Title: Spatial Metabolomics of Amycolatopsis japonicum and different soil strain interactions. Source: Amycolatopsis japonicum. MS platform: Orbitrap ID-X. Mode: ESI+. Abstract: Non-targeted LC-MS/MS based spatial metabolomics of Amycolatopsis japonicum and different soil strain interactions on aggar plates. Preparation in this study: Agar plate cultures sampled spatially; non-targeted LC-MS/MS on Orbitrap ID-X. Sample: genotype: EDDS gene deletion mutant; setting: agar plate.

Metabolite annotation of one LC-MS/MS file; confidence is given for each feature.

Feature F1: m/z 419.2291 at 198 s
mz 247.1441 abund 6 = C14H19N2O2+
mz 219.1497 abund 31 = C13H19N2O+
mz 173.0922 abund 100 = C7H13N2O3+
mz 127.0862 abund 4
mz 120.0806 abund 56 = C8H10N+
mz 116.0704 abund 47 = C5H10NO2+
mz 86.0960 abund 7 = C5H12N+
mz 84.0807 abund 4
mz 72.0805 abund 20 = C4H10N+
mz 70.0649 abund 10 = C4H8N+
Call: C21H31N4O5+; most likely C21H30N4O5 as [M+H]+. No structure assigned.
Ranked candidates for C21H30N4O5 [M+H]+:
- CC(C)C(NC(=O)C(N)Cc1ccccc1)C(=O)N1CCCC1C(=O)NCC(=O)O (in silico) (0.14)
- none of these (0.86)

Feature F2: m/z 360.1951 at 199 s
mz 243.1346 abund 17 = C11H19N2O4+
mz 229.1191 abund 20
mz 215.1394 abund 24 = C10H19N2O3+
mz 201.1236 abund 26 = C9H17N2O3+
mz 183.1495 abund 34 = C10H19N2O+
mz 183.1132 abund 13 = C9H15N2O2+
mz 102.0549 abund 15 = C4H8NO2+
mz 86.0962 abund 100 = C5H12N+
mz 72.0806 abund 71 = C4H10N+
mz 70.0649 abund 79 = C4H8N+
Call: C16H30N3O4S+; most likely C16H29N3O4S as [M+H]+. No structure assigned.
Ranked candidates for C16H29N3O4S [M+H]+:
- Pro-Ile-Met, CCC(C)C(NC(=O)C1CCCN1)C(=O)NC(CCSC)C(=O)O (0.16)
- none of these (0.84)

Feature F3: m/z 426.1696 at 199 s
mz 279.1012 abund 36
mz 277.1186 abund 6 = C14H17N2O4+
mz 262.0743 abund 5 = C10H16NO5S+
mz 216.0692 abund 7 = C9H14NO3S+
mz 168.0658 abund 7 = C8H10NO3+
mz 150.0584 abund 57 = C5H12NO2S+
mz 133.0319 abund 25 = C5H9O2S+
mz 130.0500 abund 5 = C5H8NO3+
mz 120.0808 abund 100 = C8H10N+
mz 104.0528 abund 17 = C4H10NS+
Call: C19H28N3O6S+; most likely C19H27N3O6S as [M+H]+. No structure assigned. Class: Carboxylic acids and derivatives.
Ranked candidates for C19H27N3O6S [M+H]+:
- CSCCC(NC(=O)CCC(NC(=O)C(N)Cc1ccccc1)C(=O)O)C(=O)O (in silico) (0.22)
- Phe-Glu-Met, CSCCC(NC(=O)C(CCC(=O)O)NC(=O)C(N)Cc1ccccc1)C(=O)O (0.04)
- none of these (0.74)

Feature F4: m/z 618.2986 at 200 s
mz 259.0923 abund 36 = C10H15N2O6+
mz 243.1338 abund 31 = C11H19N2O4+
mz 241.0817 abund 28 = C10H13N2O5+
mz 201.1231 abund 52 = C9H17N2O3+
mz 183.1127 abund 50 = C9H15N2O2+
mz 175.0341 abund 100 = C5H7N2O5+
mz 132.1018 abund 34 = C6H14NO2+
mz 102.0548 abund 41 = C4H8NO2+
mz 86.0963 abund 21 = C5H12N+
mz 84.0443 abund 27 = C4H6NO+
Call: C26H44N5O12+; most likely C26H43N5O12 as [M+H]+. No structure assigned.

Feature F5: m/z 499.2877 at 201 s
mz 327.2035 abund 48
mz 268.1685 abund 11 = C18H22NO+
mz 228.1351 abund 38
mz 200.1398 abund 100 = C9H18N3O2+
mz 183.1141 abund 9
mz 173.0925 abund 75 = C7H13N2O3+
mz 86.0965 abund 16 = C5H12N+
mz 84.0807 abund 9 = C5H10N+
mz 72.0806 abund 56 = C4H10N+
mz 70.0650 abund 36 = C4H8N+
Call: C22H39N6O7+; most likely C22H38N6O7 as [M+H]+. No structure assigned.

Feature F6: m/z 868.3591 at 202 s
mz 868.3592 abund 100 = C38H58N7O12S2+ precursor
mz 851.3248 abund 15
mz 850.3446 abund 20 = C38H56N7O11S2+ (H2O lost)
mz 453.1929 abund 13
mz 355.1247 abund 16
mz 324.1439 abund 21
mz 296.1524 abund 19 = C12H26NO5S+
mz 239.1144 abund 23 = C10H15N4O3+
mz 159.0915 abund 14 = C10H11N2+
mz 110.0710 abund 58 = C5H8N3+
Call: C38H58N7O12S2+; most likely C19H27N3O6S as [2M+NH4]+. No structure assigned. Class: Carboxylic acids and derivatives. Another ion of the same compound would help confirm this.

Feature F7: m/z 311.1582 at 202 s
mz 311.1590 abund 100 = C13H24N2NaO5+ precursor
mz 249.1601 abund 14
mz 223.1421 abund 32 = C10H20N2NaO2+ (C3H4O3 lost)
mz 194.0426 abund 90 = C7H9NNaO4+
mz 166.0863 abund 24 = C9H12NO2+
mz 152.0320 abund 26 = C5H7NNaO3+
mz 140.1048 abund 25 = C6H15NNaO+
mz 136.0759 abund 12 = C8H10NO+
mz 120.0808 abund 12 = C8H10N+
mz 70.0651 abund 17 = C4H8N+
Call: C13H24N2NaO5+; most likely C13H24N2O5 as [M+Na]+. No structure assigned. Class: Carboxylic acids and derivatives.

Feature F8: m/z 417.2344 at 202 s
mz 286.1400 abund 13 = C12H20N3O5+
mz 247.1289 abund 40 = C10H19N2O5+
mz 212.0920 abund 8 = C10H14NO4+
mz 201.1234 abund 37 = C9H17N2O3+
mz 171.1130 abund 20 = C8H15N2O2+
mz 143.1180 abund 100 = C7H15N2O+
mz 132.1019 abund 16 = C6H14NO2+
mz 86.0963 abund 33 = C5H12N+
mz 72.0806 abund 74 = C4H10N+
mz 70.0650 abund 7 = C4H8N+
Call: C18H33N4O7+; most likely C18H32N4O7 as [M+H]+. No structure assigned. Class: Polypeptides.

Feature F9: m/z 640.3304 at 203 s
mz 428.2221 abund 36
mz 427.2188 abund 16 = C19H31N4O7+
mz 337.0357 abund 7
mz 330.1662 abund 7
mz 216.1424 abund 50
mz 215.1392 abund 100 = C10H19N2O3+
mz 213.0872 abund 10
mz 187.1263 abund 7
mz 186.1237 abund 21 = C8H16N3O2+
mz 185.0921 abund 7 = C8H13N2O3+
Call: C28H46N7O10+; most likely C28H45N7O10 as [M+H]+. No structure assigned. Class: Peptidomimetics.
Ranked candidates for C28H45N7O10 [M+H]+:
- CC(C)C(NC(=O)C1CCCN1C(=O)C(CC(=O)O)NC(=O)C1CCCN1C(=O)C(NC(=O)C(N)CC(N)=O)C(C)C)C(=O)O (in silico) (0.14)
- none of these (0.86)

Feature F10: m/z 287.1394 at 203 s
mz 174.0875 abund 5
mz 170.0602 abund 24 = C11H8NO+
mz 144.0807 abund 100 = C10H10N+
mz 130.0650 abund 28 = C9H8N+
mz 116.0705 abund 18 = C5H10NO2+
mz 114.0553 abund 5 = C5H8NO2+
mz 98.0599 abund 18 = C5H8NO+
mz 84.0805 abund 8 = C5H10N+
mz 72.0806 abund 32 = C4H10N+
mz 70.0650 abund 11 = C4H8N+
Call: Ion formula C16H19N2O3+; adduct and structure open. Class: Carboxylic acids and derivatives.

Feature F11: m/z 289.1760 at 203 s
mz 229.1550 abund 12 = C11H21N2O3+ (C2H4O2 lost)
mz 184.1333 abund 56 = C10H18NO2+
mz 130.0498 abund 100 = C5H8NO3+
mz 129.0658 abund 16 = C5H9N2O2+
mz 128.0705 abund 20 = C6H10NO2+
mz 118.1225 abund 65 = C6H16NO+
mz 100.1119 abund 14 = C6H14N+
mz 84.0442 abund 46 = C4H6NO+
mz 83.0853 abund 22 = C6H11+
mz 83.0601 abund 18 = C4H7N2+
Call: C13H25N2O5+; most likely C13H24N2O5 as [M+H]+. No structure assigned. Class: Carboxylic acids and derivatives.

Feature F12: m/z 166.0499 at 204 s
mz 166.0499 abund 74 = C8H8NO3+ precursor
mz 148.0391 abund 70 = C8H6NO2+ (H2O lost)
mz 124.0391 abund 100 = C6H6NO2+ (C2H2O lost)
mz 120.0806 abund 28
mz 120.0443 abund 8 = C7H6NO+ (CH2O2 lost)
mz 104.0493 abund 10 = C7H6N+ (CH2O3 lost)
mz 103.0538 abund 6
mz 96.0441 abund 36 = C5H6NO+ (C3H2O2 lost)
mz 81.0444 abund 5
mz 80.0491 abund 33 = C5H6N+ (C3H2O3 lost)
Call: C8H8NO3+; most likely C8H7NO3 as [M+H]+. No structure assigned. Class: Pyridines and derivatives.

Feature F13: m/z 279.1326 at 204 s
mz 279.1323 abund 33 = C12H20N2NaO4+ precursor
mz 219.0571 abund 15
mz 182.0788 abund 100 = C7H13NNaO3+ (C5H7NO lost)
mz 149.0236 abund 4
mz 146.0964 abund 4
mz 138.0524 abund 67 = C5H9NNaO2+
mz 134.0960 abund 5 = C9H12N+
mz 120.0805 abund 3
mz 70.0648 abund 8 = C4H8N+
Call: C12H20N2NaO4+; most likely C12H20N2O4 as [M+Na]+. No structure assigned. Class: Carboxylic acids and derivatives.
Ranked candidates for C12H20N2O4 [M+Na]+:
- CC(=O)NC(C(=O)N1CCCC1C(=O)O)C(C)C (0.26)
- none of these (0.74)

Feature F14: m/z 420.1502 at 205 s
mz 172.0606 abund 100 = C7H10NO4+
mz 144.0656 abund 33 = C6H10NO3+
mz 138.0549 abund 22 = C7H8NO2+
mz 127.0388 abund 23 = C6H7O3+
mz 126.0548 abund 37 = C6H8NO2+
mz 118.0499 abund 23 = C4H8NO3+
mz 101.0232 abund 21 = C4H5O3+
mz 100.0392 abund 43 = C4H6NO2+
mz 98.0599 abund 21 = C5H8NO+
mz 81.0333 abund 15 = C5H5O+
Call: Best ion formula, uncertain: C17H26NO11+.

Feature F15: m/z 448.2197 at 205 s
mz 283.1406 abund 3
mz 263.1388 abund 94 = C14H19N2O3+
mz 224.1031 abund 2
mz 217.1335 abund 3
mz 186.0873 abund 3
mz 158.0921 abund 11 = C6H12N3O2+
mz 141.0656 abund 7 = C6H9N2O2+
mz 113.0705 abund 3
mz 70.0647 abund 100 = C4H8N+
Call: C21H30N5O6+; most likely C21H29N5O6 as [M+H]+. No structure assigned. Class: Polypeptides.
Ranked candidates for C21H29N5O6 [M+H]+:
- CC(NC(=O)C(N)CC(N)=O)C(=O)N1CCCC1C(=O)NC(Cc1ccccc1)C(=O)O (in silico) (0.13)
- NCC(=O)NC(CCC(N)=O)C(=O)N1CCCC1C(=O)NC(Cc1ccccc1)C(=O)O (0.10)
- none of these (0.77)

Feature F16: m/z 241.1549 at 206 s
mz 195.1491 abund 79 = C11H19N2O+ (CH2O2 lost)
mz 167.1543 abund 19 = C10H19N2+ (C2H2O3 lost)
mz 139.0867 abund 18 = C7H11N2O+
mz 128.0706 abund 24 = C6H10NO2+
mz 127.0864 abund 22 = C6H11N2O+
mz 100.0754 abund 17 = C5H10NO+
mz 86.0961 abund 22 = C5H12N+
mz 82.0649 abund 100 = C5H8N+
mz 55.0541 abund 15 = C4H7+
mz 54.0337 abund 25 = C3H4N+
Call: C12H21N2O3+; most likely C12H20N2O3 as [M+H]+. No structure assigned. Class: Carboxylic acids and derivatives.
Ranked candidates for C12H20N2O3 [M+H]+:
- CCC(C)C(NC(=O)C1=NCCCC1)C(=O)O (in silico) (0.15)
- CC(C)CC(NC(=O)C1=NCCCC1)C(=O)O (in silico) (0.03)
- CCC(C)C(NC(=O)C(C)=C1CNC1)C(=O)O (0.03)
- none of these (0.79)

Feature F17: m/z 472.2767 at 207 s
mz 272.1608 abund 100 = C12H22N3O4+
mz 215.1395 abund 100 = C10H19N2O3+
mz 173.1289 abund 48 = C8H17N2O2+
mz 155.0817 abund 46 = C7H11N2O2+
mz 133.0862 abund 13 = C6H13O3+
mz 127.0867 abund 92 = C6H11N2O+
mz 99.0441 abund 13 = C5H7O2+
mz 89.0598 abund 25 = C4H9O2+
mz 87.0442 abund 15 = C4H7O2+
mz 70.0652 abund 72 = C4H8N+
Call: C21H38N5O7+; most likely C21H37N5O7 as [M+H]+. No structure assigned.

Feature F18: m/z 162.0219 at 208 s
mz 162.0220 abund 11 = C5H8NO3S+ precursor
mz 120.9954 abund 25 = C3H5O3S+ (C2H3N lost)
mz 116.0164 abund 77 = C4H6NOS+ (CH2O2 lost)
mz 92.0163 abund 11 = C2H6NOS+ (C3H2O2 lost)
mz 74.9897 abund 28 = C2H3OS+ (C3H5NO2 lost)
mz 74.0234 abund 55 = C2H4NO2+ (C3H4OS lost)
mz 74.0057 abund 28 = C2H4NS+ (C3H4O3 lost)
mz 73.0282 abund 14 = C3H5O2+ (C2H3NOS lost)
mz 68.0493 abund 100 = C4H6N+ (CH2O3S lost)
mz 55.0177 abund 22 = C3H3O+
Call: Ion formula C5H8NO3S+; adduct and structure open. Class: Carboxylic acids and derivatives.

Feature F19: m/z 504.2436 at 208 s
mz 504.2441 abund 100 = C22H35N5NaO7+ precursor
mz 407.1916 abund 72 = C19H27N4O6+ (C3H8NNaO lost)
mz 310.1388 abund 35 = C14H20N3O5+
mz 264.1321 abund 52 = C11H19N3NaO3+
mz 235.1059 abund 18 = C10H16N2NaO3+
mz 197.0528 abund 17 = C6H10N2NaO4+
mz 138.0528 abund 13 = C5H9NNaO2+
mz 86.0962 abund 16 = C5H12N+
mz 72.0804 abund 11 = C4H10N+
mz 70.0651 abund 15 = C4H8N+
Call: C22H35N5NaO7+; most likely C22H35N5O7 as [M+Na]+. No structure assigned. Class: Polypeptides.
Ranked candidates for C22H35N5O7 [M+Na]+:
- CCC(C)C(NC(=O)C(CC(N)=O)NC(C)=O)C(=O)N1CCCC1C(=O)N1CCCC1C(=O)O (in silico) (0.11)
- CCC(C)C(NC(=O)C(CCC(N)=O)NC=O)C(=O)N1CCCC1C(=O)N1CCCC1C(=O)O (in silico) (0.04)
- CC(=O)NC(CC(N)=O)C(=O)NC(CC(C)C)C(=O)N1CCCC1C(=O)N1CCCC1C(=O)O (in silico) (0.03)
- none of these (0.82)

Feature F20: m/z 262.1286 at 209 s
mz 132.1017 abund 12 = C6H14NO2+
mz 121.0843 abund 5
mz 120.0807 abund 8 = C8H10N+
mz 86.0962 abund 100 = C5H12N+
mz 86.0599 abund 4
mz 85.0282 abund 37 = C4H5O2+
mz 70.0649 abund 8 = C4H8N+
mz 69.0697 abund 8 = C5H9+
mz 60.0442 abund 3
mz 57.0333 abund 6 = C3H5O+
Call: C11H20NO6+; most likely C11H19NO6 as [M+H]+. No structure assigned. Class: Carboxylic acids and derivatives.
Ranked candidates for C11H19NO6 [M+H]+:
- CC(C)CC(NC(=O)CCC(O)C(=O)O)C(=O)O (in silico) (0.15)
- none of these (0.85)

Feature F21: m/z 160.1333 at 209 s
mz 118.1234 abund 49 = C6H16NO+ (C2H2O lost)
mz 100.1127 abund 19 = C6H14N+ (C2H4O2 lost)
mz 90.9482 abund 5
mz 83.0859 abund 23 = C6H11+ (C2H7NO2 lost)
mz 72.9374 abund 9
mz 60.0447 abund 32 = C2H6NO+
mz 59.0494 abund 6 = C3H7O+
mz 56.9351 abund 9
mz 55.9346 abund 16
mz 55.0545 abund 100 = C4H7+
Call: Ion formula C8H18NO2+; adduct and structure open.

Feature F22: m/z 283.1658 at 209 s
mz 283.1656 abund 97 = C14H23N2O4+ precursor
mz 237.1601 abund 7 = C13H21N2O2+ (CH2O2 lost)
mz 199.1554 abund 6
mz 182.1290 abund 12
mz 181.0974 abund 4 = C9H13N2O2+
mz 169.0973 abund 100 = C8H13N2O2+
mz 123.0917 abund 25 = C7H11N2+
mz 97.0760 abund 15 = C5H9N2+
mz 72.0807 abund 9 = C4H10N+
mz 57.0699 abund 5 = C4H9+
Call: Ion formula C14H23N2O4+; adduct and structure open. Class: Carboxylic acids and derivatives.

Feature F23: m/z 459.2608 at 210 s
mz 219.1498 abund 5 = C13H19N2O+
mz 213.1236 abund 100 = C10H17N2O3+
mz 126.0911 abund 3
mz 120.0806 abund 8 = C8H10N+
mz 116.0704 abund 13 = C5H10NO2+
mz 86.0961 abund 2
mz 84.0804 abund 3
mz 72.0805 abund 3
mz 70.0649 abund 31 = C4H8N+
Call: Ion formula C24H35N4O5+; adduct and structure open. Class: Polypeptides.

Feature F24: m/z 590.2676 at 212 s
mz 457.2289 abund 4
mz 429.2354 abund 4
mz 344.1453 abund 51 = C14H22N3O7+
mz 326.1351 abund 2
mz 272.1609 abund 3
mz 247.1291 abund 9 = C10H19N2O5+
mz 229.1187 abund 31 = C10H17N2O4+
mz 201.1234 abund 100 = C9H17N2O3+
mz 183.1131 abund 4
mz 86.0964 abund 31 = C5H12N+
Call: C24H40N5O12+; most likely C24H39N5O12 as [M+H]+. No structure assigned.

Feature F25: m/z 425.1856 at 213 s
mz 268.1272 abund 14
mz 219.1125 abund 17 = C12H15N2O2+
mz 213.1237 abund 100 = C10H17N2O3+
mz 207.0796 abund 21
mz 191.1180 abund 43 = C11H15N2O+
mz 150.0584 abund 20 = C5H12NO2S+
mz 120.0807 abund 96 = C8H10N+
mz 116.0705 abund 21 = C5H10NO2+
mz 86.0961 abund 26 = C5H12N+
mz 70.0649 abund 77 = C4H8N+
Call: C19H29N4O5S+; most likely C19H28N4O5S as [M+H]+. No structure assigned. Class: Polypeptides.
Ranked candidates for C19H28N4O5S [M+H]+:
- CSCCC(NC(=O)CNC(=O)C(C)NC(=O)C(N)Cc1ccccc1)C(=O)O (in silico) (0.20)
- none of these (0.80)

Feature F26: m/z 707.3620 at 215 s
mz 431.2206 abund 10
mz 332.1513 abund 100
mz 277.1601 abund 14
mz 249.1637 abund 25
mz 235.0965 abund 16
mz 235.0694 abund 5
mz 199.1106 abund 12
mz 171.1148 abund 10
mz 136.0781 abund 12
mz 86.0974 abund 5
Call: No annotation.

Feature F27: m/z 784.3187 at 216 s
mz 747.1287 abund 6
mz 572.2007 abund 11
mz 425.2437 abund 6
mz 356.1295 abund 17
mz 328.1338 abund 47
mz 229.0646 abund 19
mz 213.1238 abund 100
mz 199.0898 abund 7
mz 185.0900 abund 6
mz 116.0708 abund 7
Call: No annotation.

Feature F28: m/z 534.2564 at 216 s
mz 330.1662 abund 23 = C14H24N3O6+
mz 306.1459 abund 100 = C17H22O5+•
mz 288.1346 abund 20 = C15H18N3O3+
mz 245.0927 abund 21 = C13H13N2O3+
mz 229.1190 abund 48 = C10H17N2O4+
mz 205.0973 abund 62 = C11H13N2O2+
mz 201.1237 abund 41 = C9H17N2O3+
mz 188.0708 abund 61 = C11H10NO2+
mz 84.0443 abund 14 = C4H6NO+
mz 72.0806 abund 48 = C4H10N+
Call: C25H36N5O8+; most likely C25H35N5O8 as [M+H]+. No structure assigned.
Ranked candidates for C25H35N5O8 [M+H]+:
- CC(C)C(N)C(=O)NC(CCC(=O)O)C(=O)NC(C(=O)NC(Cc1c[nH]c2ccccc12)C(=O)O)C(C)O (in silico) (0.15)
- none of these (0.85)

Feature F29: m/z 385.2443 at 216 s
mz 239.1392 abund 6 = C12H19N2O3+
mz 229.1550 abund 20 = C11H21N2O3+
mz 215.1392 abund 72 = C10H19N2O3+
mz 169.1337 abund 4
mz 150.0912 abund 4
mz 143.1178 abund 12 = C7H15N2O+
mz 129.1022 abund 5 = C6H13N2O+
mz 86.0961 abund 7 = C5H12N+
mz 75.0551 abund 4
mz 70.0648 abund 100 = C4H8N+
Call: C18H33N4O5+; most likely C18H32N4O5 as [M+H]+. No structure assigned. Class: Polypeptides.
Ranked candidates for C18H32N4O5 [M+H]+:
- CC(C)CC(NC(=O)C1CCCN1C(=O)CNC(=O)C(N)C(C)C)C(=O)O (in silico) (0.04)
- CCC(C)C(NC(=O)C1CCCN1C(=O)CNC(=O)C(N)C(C)C)C(=O)O (in silico) (0.04)
- CCC(C)C(NC(=O)C1CCCN1C(=O)C(NC(=O)CN)C(C)C)C(=O)O (in silico) (0.03)
- none of these (0.89)

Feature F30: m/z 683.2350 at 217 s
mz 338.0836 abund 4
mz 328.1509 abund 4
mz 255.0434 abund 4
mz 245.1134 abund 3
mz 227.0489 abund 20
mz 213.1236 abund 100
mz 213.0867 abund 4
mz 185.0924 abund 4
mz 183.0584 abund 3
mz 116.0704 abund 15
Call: Not annotated.

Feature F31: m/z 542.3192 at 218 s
mz 330.1665 abund 26 = C14H24N3O6+
mz 328.1870 abund 6 = C15H26N3O5+
mz 312.1557 abund 3
mz 215.1391 abund 100 = C10H19N2O3+
mz 215.1150 abund 3
mz 213.0873 abund 9 = C9H13N2O4+
mz 185.1648 abund 16 = C10H21N2O+
mz 185.0919 abund 19 = C8H13N2O3+
mz 86.0960 abund 11 = C5H12N+
mz 72.0804 abund 20 = C4H10N+
Call: C25H44N5O8+; most likely C25H43N5O8 as [M+H]+. No structure assigned. Class: Polypeptides.
Ranked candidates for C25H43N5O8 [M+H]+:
- CCC(C)C(NC(=O)C(N)C(C)C)C(=O)NC(CC(=O)O)C(=O)N1CCCC1C(=O)NC(C(=O)O)C(C)C (in silico) (0.06)
- CC(C)CC(NC(=O)C(N)C(C)C)C(=O)NC(CC(=O)O)C(=O)N1CCCC1C(=O)NC(C(=O)O)C(C)C (in silico) (0.04)
- none of these (0.90)

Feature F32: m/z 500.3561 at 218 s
mz 500.3571 abund 85 = C23H46N7O5+ precursor
mz 387.2730 abund 39
mz 370.2461 abund 13
mz 239.1508 abund 24 = C11H19N4O2+
mz 211.1556 abund 100 = C10H19N4O+
mz 169.1335 abund 27 = C9H17N2O+
mz 157.1086 abund 18 = C6H13N4O+
mz 112.0868 abund 19 = C5H10N3+
mz 86.0962 abund 30 = C5H12N+
mz 70.0649 abund 55 = C4H8N+
Call: C23H46N7O5+; most likely C23H45N7O5 as [M+H]+. No structure assigned.

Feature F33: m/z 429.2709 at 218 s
mz 268.1523 abund 3
mz 229.1551 abund 100 = C11H21N2O3+
mz 183.1498 abund 2
mz 173.1287 abund 21 = C8H17N2O2+
mz 121.0841 abund 7
mz 120.0807 abund 16 = C8H10N+
mz 101.0708 abund 3
mz 86.0961 abund 2
mz 72.0805 abund 4
mz 70.0649 abund 72 = C4H8N+
Call: C20H37N4O6+; most likely C20H36N4O6 as [M+H]+. No structure assigned.

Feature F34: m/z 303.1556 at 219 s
mz 198.1123 abund 13 = C10H16NO3+
mz 170.1178 abund 3
mz 152.1070 abund 6 = C9H14NO+
mz 142.0500 abund 4
mz 132.1018 abund 16 = C6H14NO2+
mz 130.0498 abund 100 = C5H8NO3+
mz 114.0549 abund 4 = C5H8NO2+
mz 86.0963 abund 66 = C5H12N+
mz 86.0600 abund 9 = C4H8NO+
mz 84.0443 abund 37 = C4H6NO+
Call: C13H23N2O6+; most likely C13H22N2O6 as [M+H]+. No structure assigned. Class: Carboxylic acids and derivatives.
Ranked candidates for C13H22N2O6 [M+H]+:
- CC(=O)NC(CCC(=O)NC(CC(C)C)C(=O)O)C(=O)O (in silico) (0.19)
- none of these (0.81)

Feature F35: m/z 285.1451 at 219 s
mz 198.1138 abund 17
mz 170.0614 abund 33
mz 144.0817 abund 17
mz 130.0656 abund 19 = C9H8N+
mz 130.0507 abund 73 = C5H8NO3+
mz 114.0556 abund 63 = C5H8NO2+
mz 86.0968 abund 100 = C5H12N+
mz 86.0604 abund 26 = C4H8NO+
mz 84.0447 abund 49 = C4H6NO+
mz 70.0653 abund 61 = C4H8N+
Call: Ion formula C13H21N2O5+; adduct and structure open. Class: Carboxylic acids and derivatives.
Ranked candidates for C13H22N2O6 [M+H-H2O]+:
- CC(=O)NC(CCC(=O)NC(CC(C)C)C(=O)O)C(=O)O (in silico) (0.16)
- none of these (0.84)

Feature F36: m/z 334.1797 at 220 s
mz 203.1393 abund 35 = C9H19N2O3+
mz 203.0851 abund 18 = C8H15N2O2S+
mz 175.0901 abund 90 = C7H15N2OS+
mz 158.0633 abund 22 = C7H12NOS+
mz 132.1018 abund 50 = C6H14NO2+
mz 130.0683 abund 92 = C6H12NS+
mz 104.0526 abund 100 = C4H10NS+
mz 86.0961 abund 54 = C5H12N+
mz 75.0260 abund 22 = C3H7S+
mz 61.0104 abund 36 = C2H5S+
Call: C14H28N3O4S+; most likely C14H27N3O4S as [M+H]+. No structure assigned. Class: Carboxylic acids and derivatives.
Ranked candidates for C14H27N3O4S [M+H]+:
- Met-Ala-Leu, CSCCC(N)C(=O)NC(C)C(=O)NC(CC(C)C)C(=O)O (0.20)
- Met-Ala-Ile, CCC(C)C(NC(=O)C(C)NC(=O)C(N)CCSC)C(=O)O (0.03)
- none of these (0.77)

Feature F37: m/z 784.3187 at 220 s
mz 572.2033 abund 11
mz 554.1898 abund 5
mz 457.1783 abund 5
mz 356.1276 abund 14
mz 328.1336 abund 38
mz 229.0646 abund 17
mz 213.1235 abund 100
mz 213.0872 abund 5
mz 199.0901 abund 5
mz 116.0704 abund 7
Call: Unknown.

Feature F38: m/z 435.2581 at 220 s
mz 435.2582 abund 55 = C20H36N4NaO5+ precursor
mz 322.1740 abund 100 = C14H25N3NaO4+
mz 251.1369 abund 5 = C11H20N2NaO3+
mz 225.1211 abund 40 = C9H18N2NaO3+
mz 209.0905 abund 3
mz 138.0525 abund 15 = C5H9NNaO2+
mz 86.0964 abund 3
mz 70.0650 abund 3
Call: C20H36N4NaO5+; most likely C20H36N4O5 as [M+Na]+. No structure assigned. Class: Polypeptides.
